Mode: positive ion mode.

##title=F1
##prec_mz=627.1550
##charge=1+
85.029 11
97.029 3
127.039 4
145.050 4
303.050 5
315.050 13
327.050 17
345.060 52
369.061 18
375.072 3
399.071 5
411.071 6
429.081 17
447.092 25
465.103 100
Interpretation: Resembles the [M+H]+ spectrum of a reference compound (O=c1cc(-c2ccc(O)c(O)c2)oc2c(C3OC(CO)C(O)C(O)C3OC3OC(CO)C(O)C(O)C3O)c(O)cc(O)c12, m/z 611.1607); the precursor differs by +O. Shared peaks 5, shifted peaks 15. So [M+H]+ of C27H30O17. Most simply an extra oxygen (hydroxylated or oxidized form), position undetermined. The scaffold is a hypothesis. tR 3.2 min.
Fragment ions: 85.029: C4H5O2+; 97.029: C5H5O2+; 127.039: C6H7O3+; 145.050: C6H9O4+; 303.050: C15H11O7+; 315.050: C16H11O7+; 327.050: C17H11O7+; 345.060: C17H13O8+; 369.061: C19H13O8+; 375.072: C18H15O9+; 399.071: C20H15O9+; 429.081: C21H17O10+; 447.092: C21H19O11+; 465.103: C21H21O12+

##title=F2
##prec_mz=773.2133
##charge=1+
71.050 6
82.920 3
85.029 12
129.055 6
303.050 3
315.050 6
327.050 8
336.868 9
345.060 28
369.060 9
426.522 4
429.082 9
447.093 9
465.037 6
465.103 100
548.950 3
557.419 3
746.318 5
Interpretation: Ion C33H41O21+, likely [M+H]+ of C33H40O21; structure open. Class: Flavonoids. tR 3.1 min.
Fragment ions: 71.050: C4H7O+; 85.029: C4H5O2+; 129.055: C6H9O3+; 315.050: C16H11O7+; 327.050: C17H11O7+; 345.060: C17H13O8+; 369.060: C19H13O8+; 429.082: C21H17O10+; 447.093: C21H19O11+; 465.037: C12H17O19+; 465.103: C21H21O12+

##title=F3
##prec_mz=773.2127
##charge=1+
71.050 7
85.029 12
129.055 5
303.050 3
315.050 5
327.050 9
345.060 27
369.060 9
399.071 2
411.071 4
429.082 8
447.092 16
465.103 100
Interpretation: Ion C33H41O21+, likely [M+H]+ of C33H40O21; structure open. tR 3.1 min.
Fragment ions: 71.050: C4H7O+; 85.029: C4H5O2+; 129.055: C6H9O3+; 315.050: C16H11O7+; 327.050: C17H11O7+; 345.060: C17H13O8+; 369.060: C19H13O8+; 411.071: C21H15O9+; 429.082: C21H17O10+; 447.092: C21H19O11+; 465.103: C21H21O12+

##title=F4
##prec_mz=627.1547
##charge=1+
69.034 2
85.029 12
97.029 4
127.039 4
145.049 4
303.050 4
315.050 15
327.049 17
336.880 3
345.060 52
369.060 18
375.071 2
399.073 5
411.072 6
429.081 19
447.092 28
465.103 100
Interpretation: Level 3: related to the [M+H]+ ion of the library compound, O=c1cc(-c2ccc(O)c(O)c2)oc2c(C3OC(CO)C(O)C(O)C3OC3OC(CO)C(O)C(O)C3O)c(O)cc(O)c12, with +O (+15.9949 Da). 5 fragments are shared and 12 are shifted. Likely C27H30O17, observed as [M+H]+. Probably an extra oxygen (hydroxylated or oxidized form); the site is not known. The formula is firmer than the structure. tR 3.1 min.
Fragment ions: 69.034: C4H5O+; 85.029: C4H5O2+; 97.029: C5H5O2+; 127.039: C6H7O3+; 145.049: C6H9O4+; 303.050: C15H11O7+; 315.050: C16H11O7+; 327.049: C17H11O7+; 345.060: C17H13O8+; 369.060: C19H13O8+; 375.071: C18H15O9+; 399.073: C20H15O9+; 429.081: C21H17O10+; 447.092: C21H19O11+; 465.103: C21H21O12+

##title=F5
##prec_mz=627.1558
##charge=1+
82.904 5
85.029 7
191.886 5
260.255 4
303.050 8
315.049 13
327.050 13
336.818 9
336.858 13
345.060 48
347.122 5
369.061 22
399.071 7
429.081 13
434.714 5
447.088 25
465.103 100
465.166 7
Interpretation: Ion C27H31O17+, likely [M+H]+ of C27H30O17; structure open. tR 3.2 min.
Fragment ions: 85.029: C4H5O2+; 303.050: C15H11O7+; 315.049: C16H11O7+; 327.050: C17H11O7+; 345.060: C17H13O8+; 369.061: C19H13O8+; 399.071: C20H15O9+; 429.081: C21H17O10+; 465.103: C21H21O12+

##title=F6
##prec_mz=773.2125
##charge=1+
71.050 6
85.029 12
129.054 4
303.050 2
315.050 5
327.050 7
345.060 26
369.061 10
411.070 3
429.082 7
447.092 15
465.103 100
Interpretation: Ion C33H41O21+, likely [M+H]+ of C33H40O21; structure open. Class: Flavonoids. tR 3.1 min.
Fragment ions: 71.050: C4H7O+; 85.029: C4H5O2+; 129.054: C6H9O3+; 315.050: C16H11O7+; 327.050: C17H11O7+; 345.060: C17H13O8+; 369.061: C19H13O8+; 429.082: C21H17O10+; 447.092: C21H19O11+; 465.103: C21H21O12+

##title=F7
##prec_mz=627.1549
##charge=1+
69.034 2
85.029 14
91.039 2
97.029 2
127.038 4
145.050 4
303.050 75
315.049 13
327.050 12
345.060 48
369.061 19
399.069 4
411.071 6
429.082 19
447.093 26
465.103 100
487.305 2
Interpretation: Ion C27H31O17+, likely [M+H]+ of C27H30O17; structure open. Class: Flavonoids. tR 1.9 min.
Fragment ions: 85.029: C4H5O2+; 303.050: C15H11O7+; 315.049: C16H11O7+; 327.050: C17H11O7+; 345.060: C17H13O8+; 369.061: C19H13O8+; 429.082: C21H17O10+; 447.093: C21H19O11+; 465.103: C21H21O12+

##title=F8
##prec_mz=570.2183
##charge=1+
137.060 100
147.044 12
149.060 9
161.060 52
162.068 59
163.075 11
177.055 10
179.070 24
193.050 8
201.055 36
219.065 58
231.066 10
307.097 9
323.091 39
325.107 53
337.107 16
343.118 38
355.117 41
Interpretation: Ion C26H36NO13+, likely [M+NH4]+ of C26H32O13; structure open. tR 3.9 min.
Fragment ions: 137.060: C8H9O2+; 147.044: C9H7O2+; 149.060: C9H9O2+; 161.060: C10H9O2+; 162.068: C10H10O2+•; 163.075: C10H11O2+; 177.055: C10H9O3+; 179.070: C10H11O3+; 193.050: C10H9O4+; 201.055: C12H9O3+; 219.065: C12H11O4+; 231.066: C13H11O4+; 307.097: C19H15O4+; 343.118: C19H19O6+
Candidates for C26H32O13 [M+NH4]+, with the chance of each: COc1cc(C=CC(=O)O)ccc1OC(CO)C(O)c1ccc(OC2OC(CO)C(O)C(O)C2O)c(OC)c1 (0.08); COc1cc(C(OC2OC(CO)C(O)C(O)C2O)C(CO)Oc2ccc(C=CC(=O)O)cc2OC)ccc1O (in silico) (0.05); other (0.87)

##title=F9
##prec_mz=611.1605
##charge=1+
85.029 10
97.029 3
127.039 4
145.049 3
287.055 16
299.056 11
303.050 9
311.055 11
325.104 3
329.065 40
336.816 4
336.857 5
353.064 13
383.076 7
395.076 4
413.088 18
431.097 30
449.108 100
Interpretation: C27H30O16, [M+H]+, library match (level 2). SMILES O=c1cc(-c2ccc(O)c(O)c2)oc2c(C3OC(CO)C(O)C(O)C3OC3OC(CO)C(O)C(O)C3O)c(O)cc(O)c12 No standard was run, so an isomer is possible. Belongs to Phenylpropanoids and polyketides > Flavonoids. tR 3.3 min.
Fragment ions: 85.029: C4H5O2+; 97.029: C5H5O2+; 127.039: C6H7O3+; 145.049: C6H9O4+; 287.055: C15H11O6+; 299.056: C16H11O6+; 303.050: C15H11O7+; 311.055: C17H11O6+; 329.065: C17H13O7+; 383.076: C20H15O8+; 413.088: C21H17O9+; 431.097: C21H19O10+; 449.108: C21H21O11+

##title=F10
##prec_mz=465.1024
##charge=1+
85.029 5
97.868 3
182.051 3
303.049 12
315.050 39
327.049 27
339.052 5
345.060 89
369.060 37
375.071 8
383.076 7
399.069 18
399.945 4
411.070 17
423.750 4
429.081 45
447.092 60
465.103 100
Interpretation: The ion is C21H21O12+. Class: Flavonoids. tR 3.1 min.
Fragment ions: 85.029: C4H5O2+; 303.049: C15H11O7+; 315.050: C16H11O7+; 327.049: C17H11O7+; 339.052: C18H11O7+; 345.060: C17H13O8+; 369.060: C19H13O8+ loss of C2H8O4; 375.071: C18H15O9+ loss of C3H6O3; 383.076: C20H15O8+ loss of CH6O4; 411.070: C21H15O9+ loss of 3 H2O; 429.081: C21H17O10+ loss of 2 H2O; 447.092: C21H19O11+ loss of H2O; 465.103: C21H21O12+ (precursor)

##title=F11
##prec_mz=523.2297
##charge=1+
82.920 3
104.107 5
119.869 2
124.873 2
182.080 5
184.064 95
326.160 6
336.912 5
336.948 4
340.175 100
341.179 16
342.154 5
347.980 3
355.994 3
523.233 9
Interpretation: Unknown. tR 2.0 min.

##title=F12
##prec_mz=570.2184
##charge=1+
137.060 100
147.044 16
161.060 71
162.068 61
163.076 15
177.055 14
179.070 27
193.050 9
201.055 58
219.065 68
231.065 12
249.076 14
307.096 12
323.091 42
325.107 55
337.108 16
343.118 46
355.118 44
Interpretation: Ion C26H36NO13+, likely [M+NH4]+ of C26H32O13; structure open. tR 3.9 min.
Fragment ions: 137.060: C8H9O2+; 147.044: C9H7O2+; 161.060: C10H9O2+; 162.068: C10H10O2+•; 163.076: C10H11O2+; 177.055: C10H9O3+; 179.070: C10H11O3+; 193.050: C10H9O4+; 201.055: C12H9O3+; 219.065: C12H11O4+; 231.065: C13H11O4+; 249.076: C13H13O5+; 307.096: C19H15O4+; 343.118: C19H19O6+
Candidates for C26H32O13 [M+NH4]+, with the chance of each: COc1cc(C=CC(=O)O)ccc1OC(CO)C(O)c1ccc(OC2OC(CO)C(O)C(O)C2O)c(OC)c1 (0.08); COc1cc(C(OC2OC(CO)C(O)C(O)C2O)C(CO)Oc2ccc(C=CC(=O)O)cc2OC)ccc1O (in silico) (0.05); other (0.87)

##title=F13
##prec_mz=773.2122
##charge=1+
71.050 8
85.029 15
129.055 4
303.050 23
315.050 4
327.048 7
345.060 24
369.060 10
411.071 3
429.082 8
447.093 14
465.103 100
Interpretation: Ion C33H41O21+, likely [M+H]+ of C33H40O21; structure open. Class: Flavonoids. tR 1.9 min.
Fragment ions: 71.050: C4H7O+; 85.029: C4H5O2+; 129.055: C6H9O3+; 303.050: C15H11O7+; 327.048: C17H11O7+; 345.060: C17H13O8+; 369.060: C19H13O8+; 429.082: C21H17O10+; 447.093: C21H19O11+; 465.103: C21H21O12+

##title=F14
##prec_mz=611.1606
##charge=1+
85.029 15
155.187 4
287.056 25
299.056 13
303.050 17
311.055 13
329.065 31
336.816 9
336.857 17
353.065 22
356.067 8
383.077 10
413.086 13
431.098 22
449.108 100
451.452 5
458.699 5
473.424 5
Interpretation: C27H30O16, [M+H]+: O=c1cc(-c2ccc(O)c(O)c2)oc2c(C3OC(CO)C(O)C(O)C3OC3OC(CO)C(O)C(O)C3O)c(O)cc(O)c12 or an isomer (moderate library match). tR 3.3 min.
Fragment ions: 85.029: C4H5O2+; 287.056: C15H11O6+; 299.056: C16H11O6+; 303.050: C15H11O7+; 311.055: C17H11O6+; 329.065: C17H13O7+; 353.065: C19H13O7+; 383.077: C20H15O8+; 413.086: C21H17O9+; 431.098: C21H19O10+; 449.108: C21H21O11+

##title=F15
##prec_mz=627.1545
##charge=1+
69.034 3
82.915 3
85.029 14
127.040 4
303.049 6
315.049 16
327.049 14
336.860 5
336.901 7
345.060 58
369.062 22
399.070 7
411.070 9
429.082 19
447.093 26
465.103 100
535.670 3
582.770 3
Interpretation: Level 3: related to the [M+H]+ ion of a known compound, O=c1cc(-c2ccc(O)c(O)c2)oc2c(C3OC(CO)C(O)C(O)C3OC3OC(CO)C(O)C(O)C3O)c(O)cc(O)c12, with +O (+15.9949 Da). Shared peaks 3, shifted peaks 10. So [M+H]+ of C27H30O17. Probably an extra oxygen (hydroxylated or oxidized form); the site is not known. The formula is firmer than the structure. tR 3.1 min.
Fragment ions: 69.034: C4H5O+; 85.029: C4H5O2+; 127.040: C6H7O3+; 303.049: C15H11O7+; 315.049: C16H11O7+; 327.049: C17H11O7+; 345.060: C17H13O8+; 369.062: C19H13O8+; 399.070: C20H15O9+; 429.082: C21H17O10+; 447.093: C21H19O11+; 465.103: C21H21O12+

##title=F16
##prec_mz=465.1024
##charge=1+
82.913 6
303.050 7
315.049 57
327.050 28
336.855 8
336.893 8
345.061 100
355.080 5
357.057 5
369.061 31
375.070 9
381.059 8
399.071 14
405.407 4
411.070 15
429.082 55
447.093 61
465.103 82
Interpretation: The ion is C21H21O12+. Class: Flavonoids. tR 3.1 min.
Fragment ions: 303.050: C15H11O7+; 315.049: C16H11O7+; 327.050: C17H11O7+; 345.061: C17H13O8+; 355.080: C19H15O7+; 369.061: C19H13O8+ loss of C2H8O4; 375.070: C18H15O9+ loss of C3H6O3; 381.059: C20H13O8+ loss of CH8O4; 399.071: C20H15O9+ loss of CH6O3; 411.070: C21H15O9+ loss of 3 H2O; 429.082: C21H17O10+ loss of 2 H2O; 447.093: C21H19O11+ loss of H2O; 465.103: C21H21O12+ (precursor)

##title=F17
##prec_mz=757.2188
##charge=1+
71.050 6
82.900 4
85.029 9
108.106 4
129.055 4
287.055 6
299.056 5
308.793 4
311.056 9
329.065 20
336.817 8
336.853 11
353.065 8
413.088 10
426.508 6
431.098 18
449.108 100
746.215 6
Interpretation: The ion is C33H41O20+. Class: Flavonoids. tR 3.3 min.
Fragment ions: 71.050: C4H7O+; 85.029: C4H5O2+; 129.055: C6H9O3+; 287.055: C15H11O6+; 299.056: C16H11O6+; 311.056: C17H11O6+; 329.065: C17H13O7+; 353.065: C19H13O7+; 413.088: C21H17O9+; 431.098: C21H19O10+; 449.108: C21H21O11+

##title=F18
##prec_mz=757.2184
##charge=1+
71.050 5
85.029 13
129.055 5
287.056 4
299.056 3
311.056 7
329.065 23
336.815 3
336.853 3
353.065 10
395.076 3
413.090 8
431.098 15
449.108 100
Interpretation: The ion is C33H41O20+. Class: Flavonoids. tR 3.3 min.
Fragment ions: 71.050: C4H7O+; 85.029: C4H5O2+; 129.055: C6H9O3+; 311.056: C17H11O6+; 329.065: C17H13O7+; 353.065: C19H13O7+; 431.098: C21H19O10+; 449.108: C21H21O11+

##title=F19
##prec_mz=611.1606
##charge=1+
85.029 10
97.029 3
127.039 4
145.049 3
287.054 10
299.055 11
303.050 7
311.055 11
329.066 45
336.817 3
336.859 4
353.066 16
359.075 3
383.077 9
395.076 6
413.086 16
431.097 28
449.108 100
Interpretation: Level 2: C27H30O16 | [M+H]+ | O=c1cc(-c2ccc(O)c(O)c2)oc2c(C3OC(CO)C(O)C(O)C3OC3OC(CO)C(O)C(O)C3O)c(O)cc(O)c12 A positional isomer or stereoisomer could give the same spectrum. Belongs to Phenylpropanoids and polyketides > Flavonoids. tR 3.3 min.
Fragment ions: 85.029: C4H5O2+; 97.029: C5H5O2+; 127.039: C6H7O3+; 145.049: C6H9O4+; 287.054: C15H11O6+; 299.055: C16H11O6+; 303.050: C15H11O7+; 311.055: C17H11O6+; 329.066: C17H13O7+; 353.066: C19H13O7+; 359.075: C18H15O8+; 383.077: C20H15O8+; 413.086: C21H17O9+; 431.097: C21H19O10+; 449.108: C21H21O11+

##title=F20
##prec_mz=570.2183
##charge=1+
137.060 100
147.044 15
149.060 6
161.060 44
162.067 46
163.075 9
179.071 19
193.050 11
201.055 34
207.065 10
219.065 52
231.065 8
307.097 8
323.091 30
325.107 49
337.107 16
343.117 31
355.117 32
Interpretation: Ion C26H36NO13+, likely [M+NH4]+ of C26H32O13; structure open. tR 3.9 min.
Fragment ions: 137.060: C8H9O2+; 147.044: C9H7O2+; 149.060: C9H9O2+; 161.060: C10H9O2+; 162.067: C10H10O2+•; 163.075: C10H11O2+; 179.071: C10H11O3+; 193.050: C10H9O4+; 201.055: C12H9O3+; 207.065: C11H11O4+; 219.065: C12H11O4+; 231.065: C13H11O4+; 307.097: C19H15O4+; 343.117: C19H19O6+
Candidates for C26H32O13 [M+NH4]+, with the chance of each: COc1cc(C=CC(=O)O)ccc1OC(CO)C(O)c1ccc(OC2OC(CO)C(O)C(O)C2O)c(OC)c1 (0.08); COc1cc(C(OC2OC(CO)C(O)C(O)C2O)C(CO)Oc2ccc(C=CC(=O)O)cc2OC)ccc1O (in silico) (0.05); other (0.87)

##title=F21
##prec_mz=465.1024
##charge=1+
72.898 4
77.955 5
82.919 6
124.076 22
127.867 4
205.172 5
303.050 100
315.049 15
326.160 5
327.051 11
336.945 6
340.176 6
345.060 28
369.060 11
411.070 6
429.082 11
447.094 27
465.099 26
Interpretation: The ion is C21H21O12+. Class: Flavonoids. tR 1.9 min.
Fragment ions: 303.050: C15H11O7+; 315.049: C16H11O7+; 327.051: C17H11O7+; 345.060: C17H13O8+; 369.060: C19H13O8+ loss of C2H8O4; 411.070: C21H15O9+ loss of 3 H2O; 429.082: C21H17O10+ loss of 2 H2O; 447.094: C21H19O11+ loss of H2O; 465.099: C21H21O12+ (precursor)

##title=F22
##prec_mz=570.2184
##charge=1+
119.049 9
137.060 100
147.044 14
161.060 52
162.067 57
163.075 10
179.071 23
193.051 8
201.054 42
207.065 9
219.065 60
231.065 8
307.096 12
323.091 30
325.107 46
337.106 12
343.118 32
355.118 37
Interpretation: Ion C26H36NO13+, likely [M+NH4]+ of C26H32O13; structure open. tR 3.9 min.
Fragment ions: 119.049: C8H7O+; 137.060: C8H9O2+; 147.044: C9H7O2+; 161.060: C10H9O2+; 162.067: C10H10O2+•; 163.075: C10H11O2+; 179.071: C10H11O3+; 193.051: C10H9O4+; 201.054: C12H9O3+; 207.065: C11H11O4+; 219.065: C12H11O4+; 231.065: C13H11O4+; 307.096: C19H15O4+; 343.118: C19H19O6+
Candidates for C26H32O13 [M+NH4]+, with the chance of each: COc1cc(C=CC(=O)O)ccc1OC(CO)C(O)c1ccc(OC2OC(CO)C(O)C(O)C2O)c(OC)c1 (0.08); COc1cc(C(OC2OC(CO)C(O)C(O)C2O)C(CO)Oc2ccc(C=CC(=O)O)cc2OC)ccc1O (in silico) (0.05); other (0.87)

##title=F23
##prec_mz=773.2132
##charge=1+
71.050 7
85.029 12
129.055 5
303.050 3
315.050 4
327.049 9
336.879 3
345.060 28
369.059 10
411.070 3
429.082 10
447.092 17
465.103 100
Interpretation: Ion C33H41O21+, likely [M+H]+ of C33H40O21; structure open. Class: Flavonoids. tR 3.1 min.
Fragment ions: 71.050: C4H7O+; 85.029: C4H5O2+; 129.055: C6H9O3+; 315.050: C16H11O7+; 327.049: C17H11O7+; 345.060: C17H13O8+; 429.082: C21H17O10+; 447.092: C21H19O11+; 465.103: C21H21O12+

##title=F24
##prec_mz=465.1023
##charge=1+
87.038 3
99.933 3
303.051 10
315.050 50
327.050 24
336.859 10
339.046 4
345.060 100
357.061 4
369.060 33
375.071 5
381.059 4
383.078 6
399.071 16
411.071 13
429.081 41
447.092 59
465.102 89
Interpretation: The ion is C21H21O12+. tR 3.1 min.
Fragment ions: 303.051: C15H11O7+; 315.050: C16H11O7+; 327.050: C17H11O7+; 345.060: C17H13O8+; 357.061: C18H13O8+; 369.060: C19H13O8+ loss of C2H8O4; 375.071: C18H15O9+ loss of C3H6O3; 383.078: C20H15O8+ loss of CH6O4; 399.071: C20H15O9+ loss of CH6O3; 411.071: C21H15O9+ loss of 3 H2O; 429.081: C21H17O10+ loss of 2 H2O; 447.092: C21H19O11+ loss of H2O; 465.102: C21H21O12+ (precursor)

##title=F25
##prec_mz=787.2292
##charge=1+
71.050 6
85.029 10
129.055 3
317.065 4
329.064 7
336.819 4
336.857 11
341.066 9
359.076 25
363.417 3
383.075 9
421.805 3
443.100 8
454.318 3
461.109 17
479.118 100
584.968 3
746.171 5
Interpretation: Ion C34H43O21+, likely [M+H]+ of C34H42O21; structure open. Class: Flavonoids. tR 3.4 min.
Fragment ions: 71.050: C4H7O+; 85.029: C4H5O2+; 341.066: C18H13O7+; 359.076: C18H15O8+; 383.075: C20H15O8+; 461.109: C22H21O11+; 479.118: C22H23O12+

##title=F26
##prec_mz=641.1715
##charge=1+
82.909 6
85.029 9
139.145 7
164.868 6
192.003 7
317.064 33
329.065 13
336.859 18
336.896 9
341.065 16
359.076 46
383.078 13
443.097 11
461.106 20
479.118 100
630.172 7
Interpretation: Ion C28H33O17+, likely [M+H]+ of C28H32O17; structure open. Class: Flavonoids. tR 3.4 min.
Fragment ions: 85.029: C4H5O2+; 317.064: C16H13O7+; 329.065: C17H13O7+; 341.065: C18H13O7+; 359.076: C18H15O8+; 383.078: C20H15O8+; 443.097: C22H19O10+; 479.118: C22H23O12+

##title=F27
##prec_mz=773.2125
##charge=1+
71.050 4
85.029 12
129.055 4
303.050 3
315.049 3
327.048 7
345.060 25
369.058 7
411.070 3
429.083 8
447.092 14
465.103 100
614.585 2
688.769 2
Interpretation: Ion C33H41O21+, likely [M+H]+ of C33H40O21; structure open. Class: Flavonoids. tR 3.1 min.
Fragment ions: 71.050: C4H7O+; 85.029: C4H5O2+; 129.055: C6H9O3+; 345.060: C17H13O8+; 429.083: C21H17O10+; 447.092: C21H19O11+; 465.103: C21H21O12+

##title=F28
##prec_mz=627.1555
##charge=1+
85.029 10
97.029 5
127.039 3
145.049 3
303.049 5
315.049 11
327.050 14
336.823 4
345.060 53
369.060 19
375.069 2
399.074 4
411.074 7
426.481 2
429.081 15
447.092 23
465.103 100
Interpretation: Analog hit: a known compound | O=c1cc(-c2ccc(O)c(O)c2)oc2c(C3OC(CO)C(O)C(O)C3OC3OC(CO)C(O)C(O)C3O)c(O)cc(O)c12 | [M+H]+ | delta +15.9949 | +O. (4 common, 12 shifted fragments) So [M+H]+ of C27H30O17. Most simply an extra oxygen (hydroxylated or oxidized form), position undetermined. The scaffold is a hypothesis. tR 3.2 min.
Fragment ions: 85.029: C4H5O2+; 97.029: C5H5O2+; 127.039: C6H7O3+; 145.049: C6H9O4+; 303.049: C15H11O7+; 315.049: C16H11O7+; 327.050: C17H11O7+; 345.060: C17H13O8+; 369.060: C19H13O8+; 429.081: C21H17O10+; 447.092: C21H19O11+; 465.103: C21H21O12+

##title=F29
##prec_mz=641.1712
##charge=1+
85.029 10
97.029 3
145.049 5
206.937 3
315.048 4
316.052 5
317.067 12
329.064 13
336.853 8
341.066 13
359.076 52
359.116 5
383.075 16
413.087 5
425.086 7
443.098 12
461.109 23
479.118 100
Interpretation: Level 3: related to the [M+H]+ ion of a known compound, O=c1cc(-c2ccc(O)c(O)c2)oc2c(C3OC(CO)C(O)C(O)C3OC3OC(CO)C(O)C(O)C3O)c(O)cc(O)c12, with +CH2O (+30.0106 Da). 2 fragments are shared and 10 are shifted. Likely C28H32O17, observed as [M+H]+. The formula is firmer than the structure. tR 3.4 min.
Fragment ions: 85.029: C4H5O2+; 97.029: C5H5O2+; 145.049: C6H9O4+; 317.067: C16H13O7+; 341.066: C18H13O7+; 359.076: C18H15O8+; 383.075: C20H15O8+; 413.087: C21H17O9+; 443.098: C22H19O10+; 461.109: C22H21O11+; 479.118: C22H23O12+

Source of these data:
Sample origin: Crotalaria sagittalis
Instrument: Orbitrap Fusion
Study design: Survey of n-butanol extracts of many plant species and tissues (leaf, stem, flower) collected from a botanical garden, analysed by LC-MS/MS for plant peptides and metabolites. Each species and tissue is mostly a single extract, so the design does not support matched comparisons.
Setting: botanical garden, adult live plants
Project: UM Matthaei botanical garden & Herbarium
Keywords: Plant peptides
